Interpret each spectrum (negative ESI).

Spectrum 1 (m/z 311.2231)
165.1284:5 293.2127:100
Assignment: Composition C18H31O4-; not identified further. Likely class: Fatty Acyls. Estimated probability 1.00. CE 27.5.
Assigned peaks: 165.1284: C11H17O-; 293.2127: C18H29O3-

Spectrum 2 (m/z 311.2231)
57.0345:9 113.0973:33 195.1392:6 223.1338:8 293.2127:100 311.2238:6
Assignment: Composition C18H31O4-; not identified further. Estimated probability 1.00. CE 27.5.
Assigned peaks: 57.0345: C3H5O-; 113.0973: C7H13O-; 195.1392: C12H19O2-; 223.1338: C13H19O3-; 293.2127: C18H29O3-; 311.2238: C18H31O4- precursor

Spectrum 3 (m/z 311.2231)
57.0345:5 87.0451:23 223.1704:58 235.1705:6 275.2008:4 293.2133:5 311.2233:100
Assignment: Composition C18H31O4-; not identified further. Estimated probability 1.00. CE 27.5.
Assigned peaks: 57.0345: C3H5O-; 87.0451: C4H7O2-; 223.1704: C14H23O2-; 235.1705: C15H23O2-; 275.2008: C18H27O2-; 293.2133: C18H29O3-; 311.2233: C18H31O4- precursor

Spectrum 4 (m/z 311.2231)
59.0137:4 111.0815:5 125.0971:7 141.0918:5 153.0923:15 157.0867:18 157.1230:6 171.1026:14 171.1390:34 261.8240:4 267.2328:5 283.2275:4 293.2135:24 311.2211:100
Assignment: Unassigned. CE 27.5.

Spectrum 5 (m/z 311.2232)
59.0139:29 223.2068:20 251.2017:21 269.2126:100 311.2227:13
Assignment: Composition C18H31O4-; not identified further. Likely class: Fatty Acyls. Estimated probability 0.99. CE 27.5.
Assigned peaks: 59.0139: C2H3O2-; 223.2068: C15H27O-; 251.2017: C16H27O2-; 269.2126: C16H29O3-; 311.2227: C18H31O4- precursor

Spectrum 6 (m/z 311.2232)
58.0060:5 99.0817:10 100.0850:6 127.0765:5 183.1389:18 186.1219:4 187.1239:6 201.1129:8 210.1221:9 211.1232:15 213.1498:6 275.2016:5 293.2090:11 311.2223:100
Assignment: Composition C18H31O4-; not identified further. Estimated probability 1.00. CE 27.5.
Assigned peaks: 99.0817: C6H11O-; 127.0765: C7H11O2-; 183.1389: C11H19O2-; 201.1129: C10H17O4-; 213.1498: C12H21O3-; 275.2016: C18H27O2-; 311.2223: C18H31O4- precursor

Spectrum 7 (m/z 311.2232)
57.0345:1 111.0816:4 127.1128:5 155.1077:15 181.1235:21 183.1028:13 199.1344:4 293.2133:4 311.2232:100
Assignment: Composition C18H31O4-; not identified further. Likely class: Fatty Acyls. Estimated probability 1.00. CE 27.5.
Assigned peaks: 57.0345: C3H5O-; 111.0816: C7H11O-; 127.1128: C8H15O-; 155.1077: C9H15O2-; 181.1235: C11H17O2-; 183.1028: C10H15O3-; 199.1344: C11H19O3-; 293.2133: C18H29O3-; 311.2232: C18H31O4- precursor

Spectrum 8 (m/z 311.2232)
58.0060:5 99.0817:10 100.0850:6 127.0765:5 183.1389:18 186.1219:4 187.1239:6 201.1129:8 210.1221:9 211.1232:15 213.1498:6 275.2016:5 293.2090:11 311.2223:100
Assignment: Composition C18H31O4-; not identified further. Estimated probability 1.00. CE 27.5.
Assigned peaks: 99.0817: C6H11O-; 127.0765: C7H11O2-; 183.1389: C11H19O2-; 201.1129: C10H17O4-; 213.1498: C12H21O3-; 275.2016: C18H27O2-; 311.2223: C18H31O4- precursor

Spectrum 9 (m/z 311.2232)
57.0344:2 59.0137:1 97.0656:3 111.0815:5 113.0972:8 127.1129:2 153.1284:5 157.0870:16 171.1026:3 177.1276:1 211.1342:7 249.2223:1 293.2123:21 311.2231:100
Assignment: Composition C18H31O4-; not identified further. Likely class: Fatty Acyls. Estimated probability 1.00. CE 27.5.
Assigned peaks: 57.0344: C3H5O-; 59.0137: C2H3O2-; 97.0656: C6H9O-; 111.0815: C7H11O-; 113.0972: C7H13O-; 127.1129: C8H15O-; 153.1284: C10H17O-; 157.0870: C8H13O3-; 171.1026: C9H15O3-; 211.1342: C12H19O3-; 249.2223: C17H29O-; 293.2123: C18H29O3-; 311.2231: C18H31O4- precursor

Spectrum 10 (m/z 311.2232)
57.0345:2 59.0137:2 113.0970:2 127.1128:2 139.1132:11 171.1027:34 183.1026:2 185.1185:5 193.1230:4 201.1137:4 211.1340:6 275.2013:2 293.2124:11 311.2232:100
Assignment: Composition C18H31O4-; not identified further. Estimated probability 1.00. CE 27.5.
Assigned peaks: 57.0345: C3H5O-; 59.0137: C2H3O2-; 113.0970: C7H13O-; 127.1128: C8H15O-; 139.1132: C9H15O-; 171.1027: C9H15O3-; 183.1026: C10H15O3-; 185.1185: C10H17O3-; 193.1230: C12H17O2-; 201.1137: C10H17O4-; 211.1340: C12H19O3-; 275.2013: C18H27O2-; 293.2124: C18H29O3-; 311.2232: C18H31O4- precursor

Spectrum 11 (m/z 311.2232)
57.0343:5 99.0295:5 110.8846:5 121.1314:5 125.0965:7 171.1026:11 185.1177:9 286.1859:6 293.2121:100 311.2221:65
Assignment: Composition C18H31O4-; not identified further. Estimated probability 1.00. CE 27.5.
Assigned peaks: 57.0343: C3H5O-; 125.0965: C8H13O-; 171.1026: C9H15O3-; 185.1177: C10H17O3-; 293.2121: C18H29O3-; 311.2221: C18H31O4- precursor

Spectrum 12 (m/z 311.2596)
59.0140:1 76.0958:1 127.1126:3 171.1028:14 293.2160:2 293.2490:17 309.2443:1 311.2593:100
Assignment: Composition C19H35O3-; not identified further. Estimated probability 1.00. CE 27.5.
Assigned peaks: 59.0140: C2H3O2-; 127.1126: C8H15O-; 171.1028: C9H15O3-; 293.2490: C19H33O2-; 311.2593: C19H35O3- precursor

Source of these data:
Species named by the depositors: Coptis chinensis
MS platform: Q Exactive
Study: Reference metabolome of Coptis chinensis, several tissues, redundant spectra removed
